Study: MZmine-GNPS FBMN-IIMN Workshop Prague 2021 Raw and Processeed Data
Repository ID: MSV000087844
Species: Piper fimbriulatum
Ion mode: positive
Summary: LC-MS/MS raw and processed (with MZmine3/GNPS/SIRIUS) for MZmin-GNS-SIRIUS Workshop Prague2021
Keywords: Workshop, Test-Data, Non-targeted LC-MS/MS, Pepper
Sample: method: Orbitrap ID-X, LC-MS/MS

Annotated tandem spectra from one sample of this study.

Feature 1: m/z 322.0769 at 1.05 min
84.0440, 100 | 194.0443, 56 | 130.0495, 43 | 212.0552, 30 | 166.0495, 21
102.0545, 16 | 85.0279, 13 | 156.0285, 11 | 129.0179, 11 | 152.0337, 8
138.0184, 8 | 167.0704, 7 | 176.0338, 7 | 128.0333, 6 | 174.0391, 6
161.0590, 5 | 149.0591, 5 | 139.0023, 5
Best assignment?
Composition C11H16NO10+; not identified further. Likely class: Carboxylic acids and derivatives. Estimated probability 1.00.
Peaks:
- 212.0552 C9H10NO5+ loss of C2H6O5
- 194.0443 C9H8NO4+ loss of C2H8O6
- 176.0338 C9H6NO3+ loss of C2H10O7
- 174.0391 C6H8NO5+ loss of C5H8O5
- 167.0704 C9H11O3+ loss of C2H5NO7
- 166.0495 C8H8NO3+ loss of C3H8O7
- 161.0590 C10H9O2+ loss of CH7NO8
- 156.0285 C6H6NO4+ loss of C5H10O6
- 152.0337 C7H6NO3+ loss of C4H10O7
- 149.0591 C9H9O2+ loss of C2H7NO8
- 138.0184 C6H4NO3+ loss of C5H12O7
- 130.0495 C5H8NO3+ loss of C6H8O7
- 129.0179 C5H5O4+ loss of C6H11NO6
- 128.0333 C5H6NO3+ loss of C6H10O7
- 102.0545 C4H8NO2+
- 85.0279 C4H5O2+
- 84.0440 C4H6NO+

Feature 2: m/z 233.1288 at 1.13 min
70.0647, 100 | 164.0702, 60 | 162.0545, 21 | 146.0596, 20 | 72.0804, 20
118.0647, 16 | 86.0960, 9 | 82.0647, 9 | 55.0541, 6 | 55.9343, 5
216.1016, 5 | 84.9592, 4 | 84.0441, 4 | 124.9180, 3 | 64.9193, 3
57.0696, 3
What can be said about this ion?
Composition C13H17N2O2+; not identified further. Estimated probability 0.97.
Peaks:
- 216.1016 C13H14NO2+ loss of NH3
- 164.0702 C9H10NO2+ loss of C4H7N
- 162.0545 C9H8NO2+ loss of C4H9N
- 146.0596 C9H8NO+ loss of C4H9NO
- 118.0647 C8H8N+ loss of C5H9NO2
- 86.0960 C5H12N+ loss of C8H5NO2
- 82.0647 C5H8N+ loss of C8H9NO2
- 72.0804 C4H10N+ loss of C9H7NO2
- 70.0647 C4H8N+ loss of C9H9NO2
- 55.0541 C4H7+ loss of C9H10N2O2

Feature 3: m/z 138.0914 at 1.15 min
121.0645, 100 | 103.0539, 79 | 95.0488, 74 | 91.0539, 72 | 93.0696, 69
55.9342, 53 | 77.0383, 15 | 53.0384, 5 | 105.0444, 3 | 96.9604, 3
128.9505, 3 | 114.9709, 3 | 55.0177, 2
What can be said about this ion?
Composition C8H12NO+; not identified further. Likely class: Benzene and substituted derivatives. Estimated probability 1.00.
Peaks:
- 121.0645 C8H9O+ loss of NH3
- 103.0539 C8H7+ loss of H2O + NH3
- 95.0488 C6H7O+ loss of C2H5N
- 93.0696 C7H9+ loss of CH3NO
- 91.0539 C7H7+ loss of CH5NO
- 77.0383 C6H5+ loss of C2H7NO
- 53.0384 C4H5+ loss of C4H7NO

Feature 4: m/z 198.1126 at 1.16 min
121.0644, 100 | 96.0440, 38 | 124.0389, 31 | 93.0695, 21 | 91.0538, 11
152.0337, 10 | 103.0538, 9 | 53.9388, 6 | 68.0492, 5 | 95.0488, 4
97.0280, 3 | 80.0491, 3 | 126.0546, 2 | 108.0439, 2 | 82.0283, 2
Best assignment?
Composition C10H16NO3+; not identified further. Estimated probability 1.00.
Peaks:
- 121.0644 C8H9O+ loss of C2H7NO2
- 103.0538 C8H7+ loss of C2H9NO3
- 95.0488 C6H7O+ loss of C4H9NO2
- 93.0695 C7H9+ loss of C3H7NO3
- 91.0538 C7H7+ loss of C3H9NO3

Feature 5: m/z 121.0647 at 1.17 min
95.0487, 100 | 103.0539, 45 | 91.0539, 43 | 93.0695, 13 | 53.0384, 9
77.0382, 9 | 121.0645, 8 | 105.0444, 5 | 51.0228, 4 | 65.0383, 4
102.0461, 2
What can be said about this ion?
Composition C8H9O+; not identified further. Estimated probability 1.00.
Peaks:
- 121.0645 C8H9O+ precursor
- 103.0539 C8H7+ loss of H2O
- 95.0487 C6H7O+ loss of C2H2
- 93.0695 C7H9+ loss of CO
- 91.0539 C7H7+ loss of CH2O
- 77.0382 C6H5+ loss of C2H4O
- 53.0384 C4H5+ loss of C4H4O
- 51.0228 C4H3+ loss of C4H6O

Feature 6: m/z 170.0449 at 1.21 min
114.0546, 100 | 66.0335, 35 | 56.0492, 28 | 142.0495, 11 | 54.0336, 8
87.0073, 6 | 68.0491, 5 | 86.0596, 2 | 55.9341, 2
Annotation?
Composition C7H8NO4+; not identified further. Estimated probability 0.97.
Peaks:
- 142.0495 C6H8NO3+ loss of CO
- 114.0546 C5H8NO2+ loss of C2O2
- 87.0073 C3H3O3+ loss of C4H5NO
- 68.0491 C4H6N+ loss of C3H2O4
- 66.0335 C4H4N+ loss of C3H4O4
- 56.0492 C3H6N+ loss of C4H2O4
- 54.0336 C3H4N+ loss of C4H4O4

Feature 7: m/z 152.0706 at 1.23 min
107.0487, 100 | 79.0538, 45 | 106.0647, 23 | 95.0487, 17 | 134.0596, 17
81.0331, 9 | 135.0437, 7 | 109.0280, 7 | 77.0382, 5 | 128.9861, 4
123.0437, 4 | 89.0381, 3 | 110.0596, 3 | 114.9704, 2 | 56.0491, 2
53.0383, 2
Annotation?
Composition C8H10NO2+; not identified further. Likely class: Phenols. Estimated probability 1.00.
Possible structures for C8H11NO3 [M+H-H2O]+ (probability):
- Norepinephrine, NCC(O)c1ccc(O)c(O)c1 35%
- 2-(2-amino-1-hydroxyethyl)benzene-1,4-diol, NCC(O)c1cc(O)ccc1O 3%
- none of these 62%
Peaks:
- 135.0437 C8H7O2+ loss of NH3
- 134.0596 C8H8NO+ loss of H2O
- 109.0280 C6H5O2+ loss of C2H5N
- 107.0487 C7H7O+ loss of CH3NO
- 106.0647 C7H8N+ loss of CH2O2
- 95.0487 C6H7O+ loss of C2H3NO
- 81.0331 C5H5O+ loss of C3H5NO
- 79.0538 C6H7+ loss of C2H3NO2
- 77.0382 C6H5+ loss of C2H5NO2

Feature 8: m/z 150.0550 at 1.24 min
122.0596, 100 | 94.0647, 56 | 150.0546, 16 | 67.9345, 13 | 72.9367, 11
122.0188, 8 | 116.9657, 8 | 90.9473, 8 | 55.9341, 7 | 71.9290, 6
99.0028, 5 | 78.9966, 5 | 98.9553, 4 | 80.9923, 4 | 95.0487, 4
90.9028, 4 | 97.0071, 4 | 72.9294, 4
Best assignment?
Composition C8H8NO2+; not identified further. Estimated probability 1.00.
Peaks:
- 150.0546 C8H8NO2+ precursor
- 122.0596 C7H8NO+ loss of CO
- 95.0487 C6H7O+ loss of C2HNO
- 94.0647 C6H8N+ loss of C2O2

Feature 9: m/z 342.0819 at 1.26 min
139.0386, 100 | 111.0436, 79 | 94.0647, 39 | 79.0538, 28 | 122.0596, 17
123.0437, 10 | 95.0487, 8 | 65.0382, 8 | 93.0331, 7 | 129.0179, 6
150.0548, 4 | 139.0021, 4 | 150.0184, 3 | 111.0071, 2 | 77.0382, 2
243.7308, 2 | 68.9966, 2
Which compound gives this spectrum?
Tentative composition C14H16NO9+. Another ion of the same compound would help confirm this. Estimated probability 0.67.
Peaks:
- 139.0386 C7H7O3+
- 129.0179 C5H5O4+
- 123.0437 C7H7O2+
- 122.0596 C7H8NO+
- 111.0436 C6H7O2+
- 95.0487 C6H7O+
- 94.0647 C6H8N+
- 93.0331 C6H5O+
- 79.0538 C6H7+
- 65.0382 C5H5+

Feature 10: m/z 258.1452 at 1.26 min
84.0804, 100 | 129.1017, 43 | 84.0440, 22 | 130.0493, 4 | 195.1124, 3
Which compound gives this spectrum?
Composition C11H20N3O4+; not identified further. Estimated probability 1.00.
Peaks:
- 129.1017 C6H13N2O+ loss of C5H7NO3
- 84.0804 C5H10N+ loss of C6H10N2O4
- 84.0440 C4H6NO+ loss of C7H14N2O3

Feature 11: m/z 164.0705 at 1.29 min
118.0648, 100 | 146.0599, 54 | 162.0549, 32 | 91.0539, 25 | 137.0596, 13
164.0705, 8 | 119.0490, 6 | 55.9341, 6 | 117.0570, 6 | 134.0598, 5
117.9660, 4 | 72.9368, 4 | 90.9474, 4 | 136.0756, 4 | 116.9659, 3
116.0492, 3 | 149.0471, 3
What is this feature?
Composition C9H10NO2+; not identified further. Estimated probability 1.00.
Possible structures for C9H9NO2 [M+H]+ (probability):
- 3,4-dihydroisoquinoline-6,7-diol, Oc1cc2c(cc1O)CCN=C2 21%
- 3,4-dihydroisoquinoline-7,8-diol, Oc1ccc2c(c1O)C=NCC2 7%
- none of these 72%
Peaks:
- 164.0705 C9H10NO2+ precursor
- 146.0599 C9H8NO+ loss of H2O
- 137.0596 C8H9O2+ loss of HCN
- 134.0598 C8H8NO+ loss of CH2O
- 119.0490 C8H7O+ loss of CH3NO
- 118.0648 C8H8N+ loss of CH2O2
- 91.0539 C7H7+ loss of C2H3NO2

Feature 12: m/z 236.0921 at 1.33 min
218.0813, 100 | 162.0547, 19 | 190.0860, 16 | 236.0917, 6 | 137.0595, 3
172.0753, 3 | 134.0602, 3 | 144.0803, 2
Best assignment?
Likely formula C12H13NO4 ([M+H]+, ion C12H14NO4+). Estimated probability 0.79.
Peaks:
- 236.0917 C12H14NO4+ precursor
- 218.0813 C12H12NO3+ loss of H2O
- 190.0860 C11H12NO2+ loss of CH2O2
- 162.0547 C9H8NO2+ loss of C3H6O2

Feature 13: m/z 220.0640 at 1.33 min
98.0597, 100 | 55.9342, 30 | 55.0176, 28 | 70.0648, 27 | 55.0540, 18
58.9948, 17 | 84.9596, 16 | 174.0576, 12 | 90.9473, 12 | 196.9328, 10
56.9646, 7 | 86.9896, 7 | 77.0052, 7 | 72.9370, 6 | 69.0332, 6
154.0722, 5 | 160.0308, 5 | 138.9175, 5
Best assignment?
Likely formula C8H13NO4S ([M+H]+, ion C8H14NO4S+). Estimated probability 0.95.
Peaks:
- 174.0576 C7H12NO2S+ loss of CH2O2
- 98.0597 C5H8NO+ loss of C3H6O3S
- 86.9896 C3H3OS+ loss of C5H11NO3
- 77.0052 C2H5OS+ loss of C6H9NO3
- 70.0648 C4H8N+ loss of C4H6O4S
- 69.0332 C4H5O+ loss of C4H9NO3S
- 58.9948 C2H3S+ loss of C6H11NO4
- 55.0540 C4H7+ loss of C4H7NO4S
- 55.0176 C3H3O+ loss of C5H11NO3S

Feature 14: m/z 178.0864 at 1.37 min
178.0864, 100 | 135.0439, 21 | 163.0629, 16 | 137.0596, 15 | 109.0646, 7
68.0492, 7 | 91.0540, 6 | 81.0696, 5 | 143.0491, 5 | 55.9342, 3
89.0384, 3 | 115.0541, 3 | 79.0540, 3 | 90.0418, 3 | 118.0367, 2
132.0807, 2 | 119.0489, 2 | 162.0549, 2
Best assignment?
Composition C10H12NO2+; not identified further. Estimated probability 1.00.
Peaks:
- 178.0864 C10H12NO2+ precursor
- 163.0629 C9H9NO2+•
- 162.0549 C9H8NO2+ loss of CH4
- 143.0491 C10H7O+ loss of H2O + NH3
- 137.0596 C8H9O2+ loss of C2H3N
- 135.0439 C8H7O2+ loss of C2H5N
- 132.0807 C9H10N+ loss of CH2O2
- 119.0489 C8H7O+ loss of C2H5NO
- 115.0541 C9H7+ loss of CH5NO2
- 109.0646 C7H9O+ loss of C3H3NO
- 91.0540 C7H7+ loss of C3H5NO2
- 89.0384 C7H5+ loss of C3H7NO2
- 81.0696 C6H9+ loss of C4H3NO2
- 79.0540 C6H7+ loss of C4H5NO2
- 68.0492 C4H6N+ loss of C6H6O2

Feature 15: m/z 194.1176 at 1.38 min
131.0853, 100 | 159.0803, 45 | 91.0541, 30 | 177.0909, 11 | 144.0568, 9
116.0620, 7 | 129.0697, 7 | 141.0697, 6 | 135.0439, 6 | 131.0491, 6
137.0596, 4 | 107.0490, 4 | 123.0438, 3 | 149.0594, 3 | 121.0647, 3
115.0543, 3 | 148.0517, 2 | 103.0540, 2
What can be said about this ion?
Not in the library, but it fragments like Salsolinol (CC1NCCc2cc(O)c(O)cc21) offset by +14.0157 = +CH2. Likely C11H15NO2, observed as [M+H]+. Reads as one more CH2 (methylated form or homolog). Treat the relationship as a lead only.
Peaks:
- 177.0909 C11H13O2+ loss of NH3
- 159.0803 C11H11O+ loss of H2O + NH3
- 149.0594 C9H9O2+ loss of C2H7N
- 141.0697 C11H9+ loss of 2 H2O + NH3
- 137.0596 C8H9O2+ loss of C3H7N
- 135.0439 C8H7O2+ loss of C3H9N
- 131.0853 C10H11+ loss of CH5NO2
- 129.0697 C10H9+ loss of CH7NO2
- 123.0438 C7H7O2+ loss of C4H9N
- 121.0647 C8H9O+ loss of C3H7NO
- 115.0543 C9H7+ loss of C2H9NO2
- 107.0490 C7H7O+ loss of C4H9NO
- 91.0541 C7H7+ loss of C4H9NO2

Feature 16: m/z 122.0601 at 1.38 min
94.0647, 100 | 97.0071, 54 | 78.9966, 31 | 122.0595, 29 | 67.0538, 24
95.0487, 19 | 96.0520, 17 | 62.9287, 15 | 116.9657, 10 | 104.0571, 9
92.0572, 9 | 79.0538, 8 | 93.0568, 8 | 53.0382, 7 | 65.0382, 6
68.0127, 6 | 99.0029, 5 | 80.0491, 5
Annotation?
Composition C7H8NO+; not identified further. Estimated probability 1.00.
Peaks:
- 122.0595 C7H8NO+ precursor
- 95.0487 C6H7O+ loss of HCN
- 94.0647 C6H8N+ loss of CO
- 80.0491 C5H6N+ loss of C2H2O
- 79.0538 C6H7+ loss of HNCO
- 68.0127 C3H2NO+ loss of C4H6
- 67.0538 C5H7+ loss of C2HNO
- 65.0382 C5H5+ loss of C2H3NO
- 53.0382 C4H5+ loss of C3H3NO

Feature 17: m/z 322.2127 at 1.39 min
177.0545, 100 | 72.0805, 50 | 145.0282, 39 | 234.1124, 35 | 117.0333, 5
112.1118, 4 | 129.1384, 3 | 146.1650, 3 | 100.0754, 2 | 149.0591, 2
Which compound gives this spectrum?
Likely formula C17H27N3O3 ([M+H]+, ion C17H28N3O3+). Estimated probability 0.97.
Possible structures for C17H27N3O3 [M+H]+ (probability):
- COc1cc(C=CC(=O)NCCCNCCCCN)ccc1O (in silico) 18%
- COc1cc(C=CC(=O)NCCCCNCCCN)ccc1O 16%
- none of these 66%
Peaks:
- 234.1124 C13H16NO3+ loss of C4H12N2
- 177.0545 C10H9O3+ loss of C7H19N3
- 145.0282 C9H5O2+ loss of C8H23N3O
- 117.0333 C8H5O+
- 112.1118 C7H14N+
- 72.0805 C4H10N+

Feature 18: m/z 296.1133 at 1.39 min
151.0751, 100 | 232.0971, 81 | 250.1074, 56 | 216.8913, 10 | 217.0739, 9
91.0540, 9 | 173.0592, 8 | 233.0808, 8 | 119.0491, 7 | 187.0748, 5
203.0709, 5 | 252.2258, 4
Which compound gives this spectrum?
Likely formula C14H17NO6 ([M+H]+, ion C14H18NO6+). Estimated probability 0.98.
Peaks:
- 250.1074 C13H16NO4+ loss of CH2O2
- 233.0808 C13H13O4+ loss of CH5NO2
- 232.0971 C13H14NO3+ loss of CH2O2 + H2O
- 187.0748 C12H11O2+ loss of C2H7NO4
- 173.0592 C11H9O2+ loss of C3H9NO4
- 151.0751 C9H11O2+ loss of C5H7NO4
- 119.0491 C8H7O+ loss of C6H11NO5
- 91.0540 C7H7+

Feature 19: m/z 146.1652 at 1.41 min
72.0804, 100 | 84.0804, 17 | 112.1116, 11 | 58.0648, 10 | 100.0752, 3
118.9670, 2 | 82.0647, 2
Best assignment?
C7H19N3, seen as [M+H]+; assigned to spermidine, NCCCCNCCCN. Likely class: Organonitrogen compounds. Estimated probability 0.92.
Possible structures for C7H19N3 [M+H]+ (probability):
- spermidine, NCCCCNCCCN 92%
- none of these 8%
Peaks:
- 72.0804 C4H10N+ (*CCCCN)
- 58.0648 C3H8N+ loss of C4H12N2

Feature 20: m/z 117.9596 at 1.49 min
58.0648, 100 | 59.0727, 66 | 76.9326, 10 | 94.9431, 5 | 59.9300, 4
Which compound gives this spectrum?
No confident match or formula.

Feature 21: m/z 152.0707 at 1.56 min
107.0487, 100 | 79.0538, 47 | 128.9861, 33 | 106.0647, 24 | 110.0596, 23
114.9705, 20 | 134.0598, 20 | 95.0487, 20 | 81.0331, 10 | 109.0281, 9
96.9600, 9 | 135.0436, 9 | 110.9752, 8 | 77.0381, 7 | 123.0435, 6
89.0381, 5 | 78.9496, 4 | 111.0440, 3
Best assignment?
Composition C8H10NO2+; not identified further. Estimated probability 1.00.
Peaks:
- 135.0436 C8H7O2+ loss of NH3
- 134.0598 C8H8NO+ loss of H2O
- 123.0435 C7H7O2+ loss of CH3N
- 110.0596 C6H8NO+ loss of C2H2O
- 109.0281 C6H5O2+ loss of C2H5N
- 107.0487 C7H7O+ loss of CH3NO
- 106.0647 C7H8N+ loss of CH2O2
- 95.0487 C6H7O+ loss of C2H3NO
- 89.0381 C7H5+ loss of CH5NO2
- 81.0331 C5H5O+ loss of C3H5NO
- 79.0538 C6H7+ loss of C2H3NO2
- 77.0381 C6H5+ loss of C2H5NO2

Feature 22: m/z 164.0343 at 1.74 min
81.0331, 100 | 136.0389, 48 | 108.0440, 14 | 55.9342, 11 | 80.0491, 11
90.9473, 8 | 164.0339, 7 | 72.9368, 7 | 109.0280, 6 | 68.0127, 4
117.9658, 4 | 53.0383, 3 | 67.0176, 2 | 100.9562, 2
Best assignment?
Likely formula C8H5NO3 ([M+H]+, ion C8H6NO3+). Estimated probability 0.98.
Peaks:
- 164.0339 C8H6NO3+ precursor
- 136.0389 C7H6NO2+ loss of CO
- 109.0280 C6H5O2+ loss of C2HNO
- 108.0440 C6H6NO+ loss of C2O2
- 81.0331 C5H5O+ loss of C3HNO2
- 80.0491 C5H6N+ loss of C3O3
- 68.0127 C3H2NO+ loss of C5H4O2

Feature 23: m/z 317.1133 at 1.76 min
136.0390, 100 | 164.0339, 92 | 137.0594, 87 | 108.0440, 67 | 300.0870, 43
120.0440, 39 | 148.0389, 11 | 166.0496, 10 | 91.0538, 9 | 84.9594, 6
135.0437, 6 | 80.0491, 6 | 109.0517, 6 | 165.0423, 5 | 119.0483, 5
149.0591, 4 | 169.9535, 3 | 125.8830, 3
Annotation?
Tentative composition C16H17N2O5+. Estimated probability 0.80.
Peaks:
- 166.0496 C8H8NO3+ loss of C8H9NO2
- 164.0339 C8H6NO3+ loss of C8H11NO2
- 149.0591 C9H9O2+ loss of C7H8N2O3
- 148.0389 C8H6NO2+ loss of C8H11NO3
- 137.0594 C8H9O2+ loss of C8H8N2O3
- 136.0390 C7H6NO2+ loss of C9H11NO3
- 135.0437 C8H7O2+ loss of C8H10N2O3
- 120.0440 C7H6NO+ loss of C9H11NO4
- 119.0483 C8H7O+ loss of C8H10N2O4
- 108.0440 C6H6NO+
- 91.0538 C7H7+
- 80.0491 C5H6N+

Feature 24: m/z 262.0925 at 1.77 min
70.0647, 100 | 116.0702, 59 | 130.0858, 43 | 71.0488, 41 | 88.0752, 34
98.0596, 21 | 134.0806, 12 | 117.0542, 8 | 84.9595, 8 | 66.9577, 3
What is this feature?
Composition C10H16NO7+; not identified further. Estimated probability 0.99.
Peaks:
- 134.0806 C5H12NO3+ loss of C5H4O4
- 130.0858 C6H12NO2+ loss of C4H4O5
- 117.0542 C5H9O3+ loss of C5H7NO4
- 116.0702 C5H10NO2+ loss of C5H6O5
- 98.0596 C5H8NO+ loss of C5H8O6
- 88.0752 C4H10NO+ loss of C6H6O6
- 71.0488 C4H7O+ loss of C6H9NO6
- 70.0647 C4H8N+ loss of C6H8O7

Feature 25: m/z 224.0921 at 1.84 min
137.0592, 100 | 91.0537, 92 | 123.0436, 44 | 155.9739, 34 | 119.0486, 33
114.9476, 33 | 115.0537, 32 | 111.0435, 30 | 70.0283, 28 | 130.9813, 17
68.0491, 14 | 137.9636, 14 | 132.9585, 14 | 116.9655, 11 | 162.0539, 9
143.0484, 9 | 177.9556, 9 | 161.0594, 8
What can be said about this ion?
Composition C11H14NO4+; not identified further. Estimated probability 0.98.
Peaks:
- 162.0539 C9H8NO2+ loss of C2H6O2
- 161.0594 C10H9O2+ loss of CH5NO2
- 143.0484 C10H7O+ loss of CH7NO3
- 137.0592 C8H9O2+ loss of C3H5NO2
- 123.0436 C7H7O2+ loss of C4H7NO2
- 119.0486 C8H7O+ loss of C3H7NO3
- 115.0537 C9H7+ loss of C2H7NO4
- 111.0435 C6H7O2+ loss of C5H7NO2
- 91.0537 C7H7+ loss of C4H7NO4
- 70.0283 C3H4NO+ loss of C8H10O3
- 68.0491 C4H6N+ loss of C7H8O4

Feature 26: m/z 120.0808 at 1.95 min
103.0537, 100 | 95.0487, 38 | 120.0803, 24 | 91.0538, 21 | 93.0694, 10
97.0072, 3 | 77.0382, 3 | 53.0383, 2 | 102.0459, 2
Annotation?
Composition C8H10N+; not identified further. Estimated probability 1.00.
Peaks:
- 120.0803 C8H10N+ precursor
- 103.0537 C8H7+ loss of NH3
- 93.0694 C7H9+ loss of HCN
- 91.0538 C7H7+ loss of CH3N

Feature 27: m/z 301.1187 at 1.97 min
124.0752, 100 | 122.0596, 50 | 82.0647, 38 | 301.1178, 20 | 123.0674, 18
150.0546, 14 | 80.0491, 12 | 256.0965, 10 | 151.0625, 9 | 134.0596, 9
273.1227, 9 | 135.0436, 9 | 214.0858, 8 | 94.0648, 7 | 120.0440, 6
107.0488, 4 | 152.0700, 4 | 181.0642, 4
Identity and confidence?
Likely formula C16H16N2O4 ([M+H]+, ion C16H17N2O4+). Estimated probability 0.90.
Peaks:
- 301.1178 C16H17N2O4+ precursor
- 273.1227 C15H17N2O3+ loss of CO
- 256.0965 C15H14NO3+ loss of CH3NO
- 214.0858 C13H12NO2+ loss of C3H5NO2
- 150.0546 C8H8NO2+ loss of C8H9NO2
- 135.0436 C8H7O2+ loss of C8H10N2O2
- 134.0596 C8H8NO+ loss of C8H9NO3
- 124.0752 C7H10NO+ loss of C9H7NO3
- 123.0674 C7H9NO+•
- 122.0596 C7H8NO+ loss of C9H9NO3
- 120.0440 C7H6NO+ loss of C9H11NO3
- 107.0488 C7H7O+ loss of C9H10N2O3
- 94.0648 C6H8N+
- 82.0647 C5H8N+
- 80.0491 C5H6N+

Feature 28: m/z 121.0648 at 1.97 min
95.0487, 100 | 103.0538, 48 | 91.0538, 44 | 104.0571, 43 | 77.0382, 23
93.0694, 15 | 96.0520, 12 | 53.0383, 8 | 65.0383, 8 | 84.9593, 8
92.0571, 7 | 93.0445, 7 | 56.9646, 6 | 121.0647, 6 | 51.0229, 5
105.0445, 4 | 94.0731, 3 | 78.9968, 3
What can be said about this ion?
Composition C8H9O+; not identified further. Estimated probability 1.00.
Peaks:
- 121.0647 C8H9O+ precursor
- 103.0538 C8H7+ loss of H2O
- 95.0487 C6H7O+ loss of C2H2
- 93.0694 C7H9+ loss of CO
- 91.0538 C7H7+ loss of CH2O
- 77.0382 C6H5+ loss of C2H4O
- 65.0383 C5H5+ loss of C3H4O
- 53.0383 C4H5+ loss of C4H4O
- 51.0229 C4H3+ loss of C4H6O

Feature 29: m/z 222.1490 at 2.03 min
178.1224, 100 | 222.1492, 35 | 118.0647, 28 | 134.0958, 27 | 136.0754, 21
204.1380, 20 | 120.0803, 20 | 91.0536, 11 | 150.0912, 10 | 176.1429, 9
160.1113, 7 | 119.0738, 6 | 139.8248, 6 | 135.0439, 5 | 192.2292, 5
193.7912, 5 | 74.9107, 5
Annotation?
Composition C13H20NO2+; not identified further. Estimated probability 0.99.
Peaks:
- 222.1492 C13H20NO2+ precursor
- 204.1380 C13H18NO+ loss of H2O
- 178.1224 C11H16NO+ loss of C2H4O
- 176.1429 C12H18N+ loss of CH2O2
- 160.1113 C11H14N+ loss of C2H6O2
- 150.0912 C9H12NO+ loss of C4H8O
- 136.0754 C8H10NO+ loss of C5H10O
- 135.0439 C8H7O2+ loss of C5H13N
- 134.0958 C9H12N+ loss of C4H8O2
- 120.0803 C8H10N+ loss of C5H10O2
- 118.0647 C8H8N+ loss of C5H12O2
- 91.0536 C7H7+ loss of C6H13NO2
